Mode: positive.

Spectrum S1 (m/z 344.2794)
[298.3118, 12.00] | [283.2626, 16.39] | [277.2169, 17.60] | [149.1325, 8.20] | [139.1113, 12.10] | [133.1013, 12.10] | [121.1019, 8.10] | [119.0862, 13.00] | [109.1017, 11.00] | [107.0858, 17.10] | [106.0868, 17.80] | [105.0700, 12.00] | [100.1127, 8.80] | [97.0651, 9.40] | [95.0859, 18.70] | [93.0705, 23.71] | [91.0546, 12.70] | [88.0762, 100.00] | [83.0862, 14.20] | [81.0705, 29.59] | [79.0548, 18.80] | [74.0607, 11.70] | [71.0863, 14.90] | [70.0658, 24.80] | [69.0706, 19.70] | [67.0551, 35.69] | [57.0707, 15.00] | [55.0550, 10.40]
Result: Ion formula C19H38NO4+; adduct and structure open. Likely class: Fatty Acyls. Confidence 1.00. CE 27.5.
Annotated peaks: 277.2169: C18H29O2+ | 149.1325: C11H17+ | 139.1113: C9H15O+ | 133.1013: C10H13+ | 121.1019: C9H13+ | 119.0862: C9H11+ | 109.1017: C8H13+ | 107.0858: C8H11+ | 105.0700: C8H9+ | 97.0651: C6H9O+ | 95.0859: C7H11+ | 93.0705: C7H9+ | 91.0546: C7H7+ | 83.0862: C6H11+ | 81.0705: C6H9+ | 79.0548: C6H7+ | 71.0863: C5H11+ | 69.0706: C5H9+ | 67.0551: C5H7+ | 57.0707: C4H9+ | 55.0550: C4H7+

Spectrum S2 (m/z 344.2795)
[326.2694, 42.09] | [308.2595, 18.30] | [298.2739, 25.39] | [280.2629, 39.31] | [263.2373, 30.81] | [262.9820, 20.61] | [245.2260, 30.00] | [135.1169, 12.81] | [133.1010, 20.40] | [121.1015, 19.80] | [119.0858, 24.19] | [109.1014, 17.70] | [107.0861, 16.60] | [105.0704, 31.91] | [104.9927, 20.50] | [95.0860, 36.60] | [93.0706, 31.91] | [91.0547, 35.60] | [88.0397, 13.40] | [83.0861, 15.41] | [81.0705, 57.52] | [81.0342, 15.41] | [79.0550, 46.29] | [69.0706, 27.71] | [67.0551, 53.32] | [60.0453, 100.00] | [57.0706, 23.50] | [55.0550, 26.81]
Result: Ion formula C19H38NO4+; adduct and structure open. Confidence 0.99. CE 27.5.
Annotated peaks: 326.2694: C19H36NO3+ | 308.2595: C19H34NO2+ | 298.2739: C18H36NO2+ | 263.2373: C18H31O+ | 245.2260: C18H29+ | 135.1169: C10H15+ | 133.1010: C10H13+ | 121.1015: C9H13+ | 119.0858: C9H11+ | 109.1014: C8H13+ | 107.0861: C8H11+ | 105.0704: C8H9+ | 95.0860: C7H11+ | 93.0706: C7H9+ | 91.0547: C7H7+ | 88.0397: C3H6NO2+ | 83.0861: C6H11+ | 81.0705: C6H9+ | 81.0342: C5H5O+ | 79.0550: C6H7+ | 69.0706: C5H9+ | 67.0551: C5H7+ | 60.0453: C2H6NO+ | 57.0706: C4H9+ | 55.0550: C4H7+

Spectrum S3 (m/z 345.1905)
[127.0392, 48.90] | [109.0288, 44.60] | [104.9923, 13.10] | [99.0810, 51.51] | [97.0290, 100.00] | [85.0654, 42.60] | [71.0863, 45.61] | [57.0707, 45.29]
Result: Ion formula C17H29O7+; adduct and structure open. Confidence 0.96. CE 27.5.
Annotated peaks: 127.0392: C6H7O3+ | 109.0288: C6H5O2+ | 99.0810: C6H11O+ | 97.0290: C5H5O2+ | 85.0654: C5H9O+ | 71.0863: C5H11+ | 57.0707: C4H9+

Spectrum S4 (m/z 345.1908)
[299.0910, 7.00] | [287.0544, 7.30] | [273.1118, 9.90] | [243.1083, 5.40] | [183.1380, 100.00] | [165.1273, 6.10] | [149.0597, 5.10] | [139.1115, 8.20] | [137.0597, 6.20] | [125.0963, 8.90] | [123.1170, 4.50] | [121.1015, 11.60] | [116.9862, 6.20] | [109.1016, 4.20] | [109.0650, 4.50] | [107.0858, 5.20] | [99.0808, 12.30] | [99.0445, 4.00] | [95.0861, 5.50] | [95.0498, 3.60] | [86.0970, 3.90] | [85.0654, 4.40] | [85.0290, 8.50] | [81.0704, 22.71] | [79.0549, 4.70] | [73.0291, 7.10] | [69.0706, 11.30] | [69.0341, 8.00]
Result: Likely formula C17H28O7 ([M+H]+, ion C17H29O7+). Confidence 0.90. CE 27.5.
Annotated peaks: 183.1380: C11H19O2+ | 165.1273: C11H17O+ | 149.0597: C9H9O2+ | 139.1115: C9H15O+ | 137.0597: C8H9O2+ | 125.0963: C8H13O+ | 123.1170: C9H15+ | 121.1015: C9H13+ | 109.1016: C8H13+ | 109.0650: C7H9O+ | 107.0858: C8H11+ | 99.0808: C6H11O+ | 99.0445: C5H7O2+ | 95.0861: C7H11+ | 85.0654: C5H9O+ | 85.0290: C4H5O2+ | 81.0704: C6H9+ | 79.0549: C6H7+ | 73.0291: C3H5O2+ | 69.0706: C5H9+ | 69.0341: C4H5O+

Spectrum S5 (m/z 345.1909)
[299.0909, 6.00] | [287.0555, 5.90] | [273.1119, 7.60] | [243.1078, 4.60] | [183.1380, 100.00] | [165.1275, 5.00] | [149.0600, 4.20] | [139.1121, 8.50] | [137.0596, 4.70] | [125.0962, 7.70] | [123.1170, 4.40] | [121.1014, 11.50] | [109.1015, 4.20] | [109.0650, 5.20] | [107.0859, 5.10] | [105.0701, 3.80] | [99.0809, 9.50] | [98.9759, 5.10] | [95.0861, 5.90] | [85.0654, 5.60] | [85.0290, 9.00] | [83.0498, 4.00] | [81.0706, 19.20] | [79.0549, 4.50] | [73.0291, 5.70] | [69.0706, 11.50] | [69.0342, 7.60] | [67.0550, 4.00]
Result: Level 3: related to the [M+H]+ ion of Megastigm-5-en-4-one 9-glucoside, CC1=C(CCC(C)OC2OC(CO)C(O)C(O)C2O)C(C)(C)CCC1=O, with -C2H4 (-28.0313 Da). Ion C17H29O7+, neutral C17H28O7. Treat the relationship as a lead only. CE 27.5.
Annotated peaks: 183.1380: C11H19O2+ | 165.1275: C11H17O+ | 123.1170: C9H15+ | 121.1014: C9H13+ | 109.1015: C8H13+ | 109.0650: C7H9O+ | 107.0859: C8H11+ | 105.0701: C8H9+ | 95.0861: C7H11+ | 85.0654: C5H9O+ | 85.0290: C4H5O2+ | 83.0498: C5H7O+ | 81.0706: C6H9+ | 79.0549: C6H7+ | 69.0706: C5H9+ | 69.0342: C4H5O+ | 67.0550: C5H7+

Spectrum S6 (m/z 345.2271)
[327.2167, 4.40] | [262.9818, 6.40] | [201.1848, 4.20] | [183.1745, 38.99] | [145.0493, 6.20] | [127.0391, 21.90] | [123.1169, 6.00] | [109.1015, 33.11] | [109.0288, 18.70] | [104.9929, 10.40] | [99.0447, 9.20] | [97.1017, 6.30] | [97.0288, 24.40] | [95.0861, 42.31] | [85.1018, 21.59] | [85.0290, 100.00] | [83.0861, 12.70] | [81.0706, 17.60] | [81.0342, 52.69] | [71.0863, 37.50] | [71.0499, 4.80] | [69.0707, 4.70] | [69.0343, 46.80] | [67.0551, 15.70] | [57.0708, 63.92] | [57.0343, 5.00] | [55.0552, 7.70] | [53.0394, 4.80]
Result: Ion formula C18H33O6+; adduct and structure open. Confidence 0.97. CE 27.5.
Annotated peaks: 327.2167: C18H31O5+ | 201.1848: C12H25O2+ | 183.1745: C12H23O+ | 145.0493: C6H9O4+ | 127.0391: C6H7O3+ | 123.1169: C9H15+ | 109.1015: C8H13+ | 109.0288: C6H5O2+ | 99.0447: C5H7O2+ | 97.1017: C7H13+ | 97.0288: C5H5O2+ | 95.0861: C7H11+ | 85.1018: C6H13+ | 85.0290: C4H5O2+ | 83.0861: C6H11+ | 81.0706: C6H9+ | 81.0342: C5H5O+ | 71.0863: C5H11+ | 71.0499: C4H7O+ | 69.0707: C5H9+ | 69.0343: C4H5O+ | 67.0551: C5H7+ | 57.0708: C4H9+ | 57.0343: C3H5O+ | 55.0552: C4H7+ | 53.0394: C4H5+

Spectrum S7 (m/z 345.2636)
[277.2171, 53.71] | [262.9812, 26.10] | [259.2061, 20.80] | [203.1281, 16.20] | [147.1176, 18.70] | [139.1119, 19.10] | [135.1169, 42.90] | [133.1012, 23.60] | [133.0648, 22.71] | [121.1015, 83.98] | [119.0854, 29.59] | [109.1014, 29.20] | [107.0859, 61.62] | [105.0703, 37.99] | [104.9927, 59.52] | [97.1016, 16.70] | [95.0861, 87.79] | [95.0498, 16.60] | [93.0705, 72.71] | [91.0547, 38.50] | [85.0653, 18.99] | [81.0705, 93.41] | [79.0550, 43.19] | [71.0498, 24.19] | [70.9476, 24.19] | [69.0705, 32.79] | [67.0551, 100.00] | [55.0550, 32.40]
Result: Likely formula C19H36O5 ([M+H]+, ion C19H37O5+). Likely class: Fatty Acyls. Confidence 0.95. CE 27.5.
Annotated peaks: 277.2171: C18H29O2+ | 259.2061: C18H27O+ | 203.1281: C10H19O4+ | 147.1176: C11H15+ | 139.1119: C9H15O+ | 135.1169: C10H15+ | 133.1012: C10H13+ | 133.0648: C9H9O+ | 121.1015: C9H13+ | 119.0854: C9H11+ | 109.1014: C8H13+ | 107.0859: C8H11+ | 105.0703: C8H9+ | 97.1016: C7H13+ | 95.0861: C7H11+ | 95.0498: C6H7O+ | 93.0705: C7H9+ | 91.0547: C7H7+ | 85.0653: C5H9O+ | 81.0705: C6H9+ | 79.0550: C6H7+ | 71.0498: C4H7O+ | 69.0705: C5H9+ | 67.0551: C5H7+ | 55.0550: C4H7+

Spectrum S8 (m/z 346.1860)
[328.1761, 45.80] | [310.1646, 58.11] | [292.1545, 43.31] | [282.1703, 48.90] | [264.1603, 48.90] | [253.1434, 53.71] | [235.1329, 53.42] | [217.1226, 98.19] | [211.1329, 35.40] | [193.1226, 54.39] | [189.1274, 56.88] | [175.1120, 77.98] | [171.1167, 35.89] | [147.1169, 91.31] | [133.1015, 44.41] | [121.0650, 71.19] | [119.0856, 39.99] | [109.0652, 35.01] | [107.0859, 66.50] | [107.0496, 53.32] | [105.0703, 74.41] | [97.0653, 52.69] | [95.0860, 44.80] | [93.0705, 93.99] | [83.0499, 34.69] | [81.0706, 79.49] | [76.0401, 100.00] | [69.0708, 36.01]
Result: Likely formula C16H27NO7 ([M+H]+, ion C16H28NO7+). Likely class: Carboxylic acids and derivatives. Confidence 0.95. CE 27.5.
Annotated peaks: 328.1761: C16H26NO6+ | 292.1545: C16H22NO4+ | 282.1703: C15H24NO4+ | 264.1603: C15H22NO3+ | 253.1434: C14H21O4+ | 235.1329: C14H19O3+ | 217.1226: C14H17O2+ | 211.1329: C12H19O3+ | 193.1226: C12H17O2+ | 189.1274: C13H17O+ | 175.1120: C12H15O+ | 171.1167: C13H15+ | 147.1169: C11H15+ | 133.1015: C10H13+ | 121.0650: C8H9O+ | 119.0856: C9H11+ | 109.0652: C7H9O+ | 107.0859: C8H11+ | 107.0496: C7H7O+ | 105.0703: C8H9+ | 97.0653: C6H9O+ | 95.0860: C7H11+ | 93.0705: C7H9+ | 83.0499: C5H7O+ | 81.0706: C6H9+ | 76.0401: C2H6NO2+ | 69.0708: C5H9+
Ranked candidates for C16H27NO7 [M+H]+: CC(CC=CCC(C)C(O)CC(=O)NCC(=O)O)C(O)CC(=O)O (in silico) 12% | none of these 88%

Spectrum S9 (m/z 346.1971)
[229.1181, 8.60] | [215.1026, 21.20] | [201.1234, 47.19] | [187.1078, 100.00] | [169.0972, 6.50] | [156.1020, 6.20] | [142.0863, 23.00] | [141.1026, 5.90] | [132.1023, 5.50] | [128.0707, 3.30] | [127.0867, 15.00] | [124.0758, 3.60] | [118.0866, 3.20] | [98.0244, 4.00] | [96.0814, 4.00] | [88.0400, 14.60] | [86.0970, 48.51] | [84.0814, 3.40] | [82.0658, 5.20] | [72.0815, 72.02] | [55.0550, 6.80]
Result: Likely formula C15H27N3O6 ([M+H]+, ion C15H28N3O6+). Likely class: Polypeptides. Confidence 0.97. CE 27.5.
Annotated peaks: 229.1181: C10H17N2O4+ | 215.1026: C9H15N2O4+ | 201.1234: C9H17N2O3+ | 187.1078: C8H15N2O3+ | 169.0972: C8H13N2O2+ | 156.1020: C8H14NO2+ | 142.0863: C7H12NO2+ | 141.1026: C7H13N2O+ | 132.1023: C6H14NO2+ | 127.0867: C6H11N2O+ | 98.0244: C4H4NO2+ | 96.0814: C6H10N+ | 88.0400: C3H6NO2+ | 86.0970: C5H12N+ | 82.0658: C5H8N+ | 72.0815: C4H10N+ | 55.0550: C4H7+
Ranked candidates for C15H27N3O6 [M+H]+: Val-Asp-Ile, CCC(C)C(NC(=O)C(CC(=O)O)NC(=O)C(N)C(C)C)C(=O)O 9% | Val-Asp-Leu, CC(C)CC(NC(=O)C(CC(=O)O)NC(=O)C(N)C(C)C)C(=O)O 7% | none of these 84%

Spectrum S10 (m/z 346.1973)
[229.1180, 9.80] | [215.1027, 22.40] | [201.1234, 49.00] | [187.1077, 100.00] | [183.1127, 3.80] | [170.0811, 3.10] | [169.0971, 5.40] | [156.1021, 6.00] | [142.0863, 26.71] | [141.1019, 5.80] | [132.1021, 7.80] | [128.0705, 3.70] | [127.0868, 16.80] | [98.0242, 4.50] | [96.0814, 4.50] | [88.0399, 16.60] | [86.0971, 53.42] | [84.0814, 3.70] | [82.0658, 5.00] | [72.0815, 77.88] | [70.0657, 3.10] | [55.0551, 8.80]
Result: Likely formula C15H27N3O6 ([M+H]+, ion C15H28N3O6+). Likely class: Polypeptides. Confidence 0.97. CE 27.5.
Annotated peaks: 229.1180: C10H17N2O4+ | 215.1027: C9H15N2O4+ | 201.1234: C9H17N2O3+ | 187.1077: C8H15N2O3+ | 169.0971: C8H13N2O2+ | 156.1021: C8H14NO2+ | 142.0863: C7H12NO2+ | 141.1019: C7H13N2O+ | 132.1021: C6H14NO2+ | 127.0868: C6H11N2O+ | 98.0242: C4H4NO2+ | 96.0814: C6H10N+ | 88.0399: C3H6NO2+ | 86.0971: C5H12N+ | 82.0658: C5H8N+ | 72.0815: C4H10N+ | 55.0551: C4H7+
Ranked candidates for C15H27N3O6 [M+H]+: Val-Asp-Ile, CCC(C)C(NC(=O)C(CC(=O)O)NC(=O)C(N)C(C)C)C(=O)O 9% | Val-Asp-Leu, CC(C)CC(NC(=O)C(CC(=O)O)NC(=O)C(N)C(C)C)C(=O)O 7% | none of these 84%

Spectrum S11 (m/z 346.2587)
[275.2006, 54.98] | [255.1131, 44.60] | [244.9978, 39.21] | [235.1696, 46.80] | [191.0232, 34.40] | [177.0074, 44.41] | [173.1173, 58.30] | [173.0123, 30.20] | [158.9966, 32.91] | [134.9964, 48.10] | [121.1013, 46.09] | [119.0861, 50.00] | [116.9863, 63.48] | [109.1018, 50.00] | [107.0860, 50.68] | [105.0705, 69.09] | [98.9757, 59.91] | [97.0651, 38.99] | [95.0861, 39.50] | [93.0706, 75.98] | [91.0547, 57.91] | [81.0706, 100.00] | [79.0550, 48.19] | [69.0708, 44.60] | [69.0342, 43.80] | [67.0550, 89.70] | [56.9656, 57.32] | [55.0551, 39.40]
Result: Likely formula C18H32O5 ([M+NH4]+, ion C18H36NO5+). Confidence 0.95. CE 27.5.
Annotated peaks: 275.2006: C18H27O2+ | 235.1696: C15H23O2+ | 173.1173: C9H17O3+ | 121.1013: C9H13+ | 119.0861: C9H11+ | 109.1018: C8H13+ | 107.0860: C8H11+ | 105.0705: C8H9+ | 97.0651: C6H9O+ | 95.0861: C7H11+ | 93.0706: C7H9+ | 91.0547: C7H7+ | 81.0706: C6H9+ | 79.0550: C6H7+ | 69.0708: C5H9+ | 69.0342: C4H5O+ | 67.0550: C5H7+ | 55.0551: C4H7+

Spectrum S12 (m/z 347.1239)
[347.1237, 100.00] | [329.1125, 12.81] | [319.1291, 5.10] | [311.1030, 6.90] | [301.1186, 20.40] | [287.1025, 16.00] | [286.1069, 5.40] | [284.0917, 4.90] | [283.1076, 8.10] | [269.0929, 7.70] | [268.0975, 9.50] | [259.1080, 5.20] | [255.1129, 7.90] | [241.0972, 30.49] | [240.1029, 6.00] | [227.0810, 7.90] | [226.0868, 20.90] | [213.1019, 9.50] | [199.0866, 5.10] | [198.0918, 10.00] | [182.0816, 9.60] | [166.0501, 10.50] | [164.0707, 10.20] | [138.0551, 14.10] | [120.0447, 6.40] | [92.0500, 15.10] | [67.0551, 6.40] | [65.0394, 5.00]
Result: Likely formula C17H18N2O6 ([M+H]+, ion C17H19N2O6+). Confidence 0.80. CE 27.5.
Annotated peaks: 347.1237: precursor | 319.1291: C16H19N2O5+ | 311.1030: C17H15N2O4+ | 301.1186: C16H17N2O4+ | 287.1025: C15H15N2O4+ | 284.0917: C16H14NO4+ | 283.1076: C16H15N2O3+ | 269.0929: C15H13N2O3+ | 268.0975: C16H14NO3+ | 259.1080: C14H15N2O3+ | 255.1129: C15H15N2O2+ | 241.0972: C14H13N2O2+ | 240.1029: C15H14NO2+ | 226.0868: C14H12NO2+ | 213.1019: C13H13N2O+ | 199.0866: C12H11N2O+ | 198.0918: C13H12NO+ | 182.0816: C9H12NO3+ | 166.0501: C8H8NO3+ | 164.0707: C9H10NO2+ | 138.0551: C7H8NO2+ | 120.0447: C7H6NO+ | 92.0500: C6H6N+ | 67.0551: C5H7+ | 65.0394: C5H5+

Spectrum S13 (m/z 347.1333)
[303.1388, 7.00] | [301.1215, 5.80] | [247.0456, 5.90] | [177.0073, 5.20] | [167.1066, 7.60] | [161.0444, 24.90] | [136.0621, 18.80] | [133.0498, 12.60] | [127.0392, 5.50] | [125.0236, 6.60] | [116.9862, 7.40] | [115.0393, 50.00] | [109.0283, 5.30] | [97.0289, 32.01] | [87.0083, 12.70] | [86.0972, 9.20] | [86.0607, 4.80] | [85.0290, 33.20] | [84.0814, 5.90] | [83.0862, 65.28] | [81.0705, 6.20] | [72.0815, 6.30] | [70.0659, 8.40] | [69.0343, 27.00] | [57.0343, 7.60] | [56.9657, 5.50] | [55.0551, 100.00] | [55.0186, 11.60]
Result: Ion formula C15H23O9+; adduct and structure open. Confidence 0.99. CE 27.5.
Annotated peaks: 247.0456: C9H11O8+ | 167.1066: C10H15O2+ | 161.0444: C6H9O5+ | 133.0498: C5H9O4+ | 127.0392: C6H7O3+ | 125.0236: C6H5O3+ | 115.0393: C5H7O3+ | 109.0283: C6H5O2+ | 97.0289: C5H5O2+ | 87.0083: C3H3O3+ | 85.0290: C4H5O2+ | 83.0862: C6H11+ | 81.0705: C6H9+ | 69.0343: C4H5O+ | 57.0343: C3H5O+ | 55.0551: C4H7+ | 55.0186: C3H3O+

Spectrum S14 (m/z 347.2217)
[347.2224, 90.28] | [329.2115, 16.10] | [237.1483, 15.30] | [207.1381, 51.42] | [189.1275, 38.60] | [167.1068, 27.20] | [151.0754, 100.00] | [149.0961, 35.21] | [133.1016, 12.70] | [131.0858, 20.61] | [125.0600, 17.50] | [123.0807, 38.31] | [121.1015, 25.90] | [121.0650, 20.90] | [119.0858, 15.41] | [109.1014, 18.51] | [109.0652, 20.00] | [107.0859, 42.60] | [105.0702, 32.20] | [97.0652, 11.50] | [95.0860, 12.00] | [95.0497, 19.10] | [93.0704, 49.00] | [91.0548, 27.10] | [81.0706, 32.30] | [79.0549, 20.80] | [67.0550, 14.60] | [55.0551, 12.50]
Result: Ion formula C21H31O4+; adduct and structure open. Confidence 1.00. CE 27.5.
Annotated peaks: 347.2224: precursor | 329.2115: C21H29O3+ | 237.1483: C14H21O3+ | 207.1381: C13H19O2+ | 189.1275: C13H17O+ | 167.1068: C10H15O2+ | 151.0754: C9H11O2+ | 149.0961: C10H13O+ | 133.1016: C10H13+ | 131.0858: C10H11+ | 125.0600: C7H9O2+ | 123.0807: C8H11O+ | 121.1015: C9H13+ | 121.0650: C8H9O+ | 119.0858: C9H11+ | 109.1014: C8H13+ | 109.0652: C7H9O+ | 107.0859: C8H11+ | 105.0702: C8H9+ | 97.0652: C6H9O+ | 95.0860: C7H11+ | 95.0497: C6H7O+ | 93.0704: C7H9+ | 91.0548: C7H7+ | 81.0706: C6H9+ | 79.0549: C6H7+ | 67.0550: C5H7+ | 55.0551: C4H7+

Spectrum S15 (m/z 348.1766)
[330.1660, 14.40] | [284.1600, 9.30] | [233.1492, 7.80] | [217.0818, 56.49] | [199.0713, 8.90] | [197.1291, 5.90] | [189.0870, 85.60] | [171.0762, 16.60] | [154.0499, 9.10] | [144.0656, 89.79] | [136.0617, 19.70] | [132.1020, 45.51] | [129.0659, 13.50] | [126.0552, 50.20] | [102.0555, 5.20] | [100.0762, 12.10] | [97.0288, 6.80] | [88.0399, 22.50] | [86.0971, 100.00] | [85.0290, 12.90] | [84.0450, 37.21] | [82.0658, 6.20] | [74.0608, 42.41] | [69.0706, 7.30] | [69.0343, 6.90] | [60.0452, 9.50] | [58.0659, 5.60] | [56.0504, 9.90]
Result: Likely formula C14H25N3O7 ([M+H]+, ion C14H26N3O7+). Confidence 0.98. CE 27.5.
Annotated peaks: 330.1660: C14H24N3O6+ | 233.1492: C10H21N2O4+ | 217.0818: C8H13N2O5+ | 199.0713: C8H11N2O4+ | 197.1291: C10H17N2O2+ | 189.0870: C7H13N2O4+ | 171.0762: C7H11N2O3+ | 154.0499: C7H8NO3+ | 144.0656: C6H10NO3+ | 136.0617: C4H10NO4+ | 132.1020: C6H14NO2+ | 129.0659: C5H9N2O2+ | 126.0552: C6H8NO2+ | 102.0555: C4H8NO2+ | 100.0762: C5H10NO+ | 97.0288: C5H5O2+ | 88.0399: C3H6NO2+ | 86.0971: C5H12N+ | 85.0290: C4H5O2+ | 84.0450: C4H6NO+ | 82.0658: C5H8N+ | 74.0608: C3H8NO+ | 69.0706: C5H9+ | 69.0343: C4H5O+ | 60.0452: C2H6NO+ | 58.0659: C3H8N+ | 56.0504: C3H6N+
Ranked candidates for C14H25N3O7 [M+H]+: Asp-Thr-Leu, CC(C)CC(NC(=O)C(NC(=O)C(N)CC(=O)O)C(C)O)C(=O)O 10% | Asp-Thr-Ile, CCC(C)C(NC(=O)C(NC(=O)C(N)CC(=O)O)C(C)O)C(=O)O 8% | none of these 82%

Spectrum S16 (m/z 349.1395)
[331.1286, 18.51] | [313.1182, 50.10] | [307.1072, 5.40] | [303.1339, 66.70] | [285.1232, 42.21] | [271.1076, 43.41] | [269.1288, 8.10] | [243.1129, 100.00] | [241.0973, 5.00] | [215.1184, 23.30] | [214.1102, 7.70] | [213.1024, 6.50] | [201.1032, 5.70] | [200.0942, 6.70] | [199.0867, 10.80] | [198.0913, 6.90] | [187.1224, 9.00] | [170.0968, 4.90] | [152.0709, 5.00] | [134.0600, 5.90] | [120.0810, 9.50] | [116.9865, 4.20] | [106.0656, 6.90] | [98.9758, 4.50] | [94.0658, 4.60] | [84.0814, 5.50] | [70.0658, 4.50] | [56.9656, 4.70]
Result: Likely formula C17H20N2O6 ([M+H]+, ion C17H21N2O6+). Confidence 0.86. CE 27.5.
Annotated peaks: 331.1286: C17H19N2O5+ | 313.1182: C17H17N2O4+ | 303.1339: C16H19N2O4+ | 285.1232: C16H17N2O3+ | 271.1076: C15H15N2O3+ | 269.1288: C16H17N2O2+ | 243.1129: C14H15N2O2+ | 241.0973: C14H13N2O2+ | 215.1184: C13H15N2O+ | 213.1024: C13H13N2O+ | 201.1032: C12H13N2O+ | 199.0867: C12H11N2O+ | 198.0913: C13H12NO+ | 187.1224: C12H15N2+ | 170.0968: C12H12N+ | 152.0709: C8H10NO2+ | 134.0600: C8H8NO+ | 120.0810: C8H10N+ | 106.0656: C7H8N+ | 94.0658: C6H8N+ | 84.0814: C5H10N+ | 70.0658: C4H8N+

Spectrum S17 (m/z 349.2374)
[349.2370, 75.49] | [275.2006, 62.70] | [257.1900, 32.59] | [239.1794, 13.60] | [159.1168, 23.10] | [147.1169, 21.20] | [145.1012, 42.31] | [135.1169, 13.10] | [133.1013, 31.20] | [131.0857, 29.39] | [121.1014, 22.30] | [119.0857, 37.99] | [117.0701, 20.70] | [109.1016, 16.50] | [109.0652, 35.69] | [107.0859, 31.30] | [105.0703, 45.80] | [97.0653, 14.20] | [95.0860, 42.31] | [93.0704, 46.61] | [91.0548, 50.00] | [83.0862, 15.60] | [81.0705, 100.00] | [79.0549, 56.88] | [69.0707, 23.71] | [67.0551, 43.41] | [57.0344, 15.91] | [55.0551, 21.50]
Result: Ion formula C21H33O4+; adduct and structure open. Confidence 1.00. CE 27.5.
Annotated peaks: 349.2370: precursor | 275.2006: C18H27O2+ | 257.1900: C18H25O+ | 239.1794: C18H23+ | 159.1168: C12H15+ | 147.1169: C11H15+ | 145.1012: C11H13+ | 135.1169: C10H15+ | 133.1013: C10H13+ | 131.0857: C10H11+ | 121.1014: C9H13+ | 119.0857: C9H11+ | 117.0701: C9H9+ | 109.1016: C8H13+ | 109.0652: C7H9O+ | 107.0859: C8H11+ | 105.0703: C8H9+ | 97.0653: C6H9O+ | 95.0860: C7H11+ | 93.0704: C7H9+ | 91.0548: C7H7+ | 83.0862: C6H11+ | 81.0705: C6H9+ | 79.0549: C6H7+ | 69.0707: C5H9+ | 67.0551: C5H7+ | 57.0344: C3H5O+ | 55.0551: C4H7+
Ranked candidates for C21H34O5 [M+H-H2O]+: CCC=CCC1C(=O)C=CC1CCCCCCCC(=O)OCC(O)CO 38% | none of these 62%

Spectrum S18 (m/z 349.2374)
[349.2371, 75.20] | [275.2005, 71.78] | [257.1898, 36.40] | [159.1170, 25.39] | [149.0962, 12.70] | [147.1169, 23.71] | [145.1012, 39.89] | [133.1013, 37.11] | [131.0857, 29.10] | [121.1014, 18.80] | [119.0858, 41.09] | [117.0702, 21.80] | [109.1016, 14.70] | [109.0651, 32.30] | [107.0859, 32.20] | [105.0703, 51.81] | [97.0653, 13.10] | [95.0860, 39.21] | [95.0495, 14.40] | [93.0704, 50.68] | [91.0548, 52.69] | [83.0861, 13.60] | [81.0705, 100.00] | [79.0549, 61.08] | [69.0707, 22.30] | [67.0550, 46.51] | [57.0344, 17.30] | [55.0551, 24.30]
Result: Ion formula C21H33O4+; adduct and structure open. Confidence 1.00. CE 27.5.
Annotated peaks: 349.2371: precursor | 275.2005: C18H27O2+ | 257.1898: C18H25O+ | 159.1170: C12H15+ | 149.0962: C10H13O+ | 147.1169: C11H15+ | 145.1012: C11H13+ | 133.1013: C10H13+ | 131.0857: C10H11+ | 121.1014: C9H13+ | 119.0858: C9H11+ | 117.0702: C9H9+ | 109.1016: C8H13+ | 109.0651: C7H9O+ | 107.0859: C8H11+ | 105.0703: C8H9+ | 97.0653: C6H9O+ | 95.0860: C7H11+ | 95.0495: C6H7O+ | 93.0704: C7H9+ | 91.0548: C7H7+ | 83.0861: C6H11+ | 81.0705: C6H9+ | 79.0549: C6H7+ | 69.0707: C5H9+ | 67.0550: C5H7+ | 57.0344: C3H5O+ | 55.0551: C4H7+
Ranked candidates for C21H34O5 [M+H-H2O]+: CCC=CCC1C(=O)C=CC1CCCCCCCC(=O)OCC(O)CO 38% | none of these 62%

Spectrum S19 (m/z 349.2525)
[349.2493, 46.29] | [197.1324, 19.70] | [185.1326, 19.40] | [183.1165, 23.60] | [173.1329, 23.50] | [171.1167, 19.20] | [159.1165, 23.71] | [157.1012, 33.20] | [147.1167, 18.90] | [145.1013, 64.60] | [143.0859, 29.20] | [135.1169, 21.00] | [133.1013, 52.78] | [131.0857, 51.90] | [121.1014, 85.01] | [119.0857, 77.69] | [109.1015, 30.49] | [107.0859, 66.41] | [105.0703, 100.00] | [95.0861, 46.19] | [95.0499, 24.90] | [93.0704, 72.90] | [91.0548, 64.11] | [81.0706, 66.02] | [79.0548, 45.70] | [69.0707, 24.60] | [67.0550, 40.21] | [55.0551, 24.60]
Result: Ion formula C25H33O+; adduct and structure open. Confidence 0.91. CE 27.5.
Annotated peaks: 349.2493: precursor | 197.1324: C15H17+ | 185.1326: C14H17+ | 183.1165: C14H15+ | 173.1329: C13H17+ | 171.1167: C13H15+ | 159.1165: C12H15+ | 157.1012: C12H13+ | 147.1167: C11H15+ | 145.1013: C11H13+ | 143.0859: C11H11+ | 135.1169: C10H15+ | 133.1013: C10H13+ | 131.0857: C10H11+ | 121.1014: C9H13+ | 119.0857: C9H11+ | 109.1015: C8H13+ | 107.0859: C8H11+ | 105.0703: C8H9+ | 95.0861: C7H11+ | 95.0499: C6H7O+ | 93.0704: C7H9+ | 91.0548: C7H7+ | 81.0706: C6H9+ | 79.0548: C6H7+ | 69.0707: C5H9+ | 67.0550: C5H7+ | 55.0551: C4H7+
Ranked candidates: CC(C=O)=CC=CC=C(C)C=CC=C(C)C=CC1C(C)=CC(O)CC1(C)C as [M+H-H2O]+ 9% | CC(C=O)=CC=CC=C(C)C=CC=C(C)C=CC1C(C)=CC=CC1(C)C as [M+H]+ (in silico) 4% | CC(C)=CC=CC(C)=CC=CC(C)=CC=CC=C(C)C=CC=C(C)C=O as [M+H]+ (in silico) 3% | none of these 84%

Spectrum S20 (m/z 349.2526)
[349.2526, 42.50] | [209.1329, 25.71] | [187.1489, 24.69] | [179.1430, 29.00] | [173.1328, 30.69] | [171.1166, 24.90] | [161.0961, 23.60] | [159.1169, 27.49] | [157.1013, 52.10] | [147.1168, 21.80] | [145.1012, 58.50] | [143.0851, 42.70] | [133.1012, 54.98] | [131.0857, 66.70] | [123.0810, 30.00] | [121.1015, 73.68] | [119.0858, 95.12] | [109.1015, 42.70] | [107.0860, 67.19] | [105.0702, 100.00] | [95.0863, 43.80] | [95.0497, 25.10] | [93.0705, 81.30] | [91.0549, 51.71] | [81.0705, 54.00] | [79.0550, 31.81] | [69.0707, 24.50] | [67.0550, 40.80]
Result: Ion formula C25H33O+; adduct and structure open. Confidence 0.91. CE 27.5.
Annotated peaks: 349.2526: precursor | 209.1329: C16H17+ | 187.1489: C14H19+ | 179.1430: C12H19O+ | 173.1328: C13H17+ | 171.1166: C13H15+ | 161.0961: C11H13O+ | 159.1169: C12H15+ | 157.1013: C12H13+ | 147.1168: C11H15+ | 145.1012: C11H13+ | 143.0851: C11H11+ | 133.1012: C10H13+ | 131.0857: C10H11+ | 123.0810: C8H11O+ | 121.1015: C9H13+ | 119.0858: C9H11+ | 109.1015: C8H13+ | 107.0860: C8H11+ | 105.0702: C8H9+ | 95.0863: C7H11+ | 95.0497: C6H7O+ | 93.0705: C7H9+ | 91.0549: C7H7+ | 81.0705: C6H9+ | 79.0550: C6H7+ | 69.0707: C5H9+ | 67.0550: C5H7+
Ranked candidates: CC(C=O)=CC=CC=C(C)C=CC=C(C)C=CC1C(C)=CC(O)CC1(C)C as [M+H-H2O]+ 9% | CC(C=O)=CC=CC=C(C)C=CC=C(C)C=CC1C(C)=CC=CC1(C)C as [M+H]+ (in silico) 4% | CC(C)=CC=CC(C)=CC=CC(C)=CC=CC=C(C)C=CC=C(C)C=O as [M+H]+ (in silico) 3% | none of these 84%

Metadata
Source given for the study: Taraxacum mongolicum
Mass spectrometer: Q Exactive
Title: Reference metabolome of Taraxacum mongolicum, several tissues, redundant spectra removed
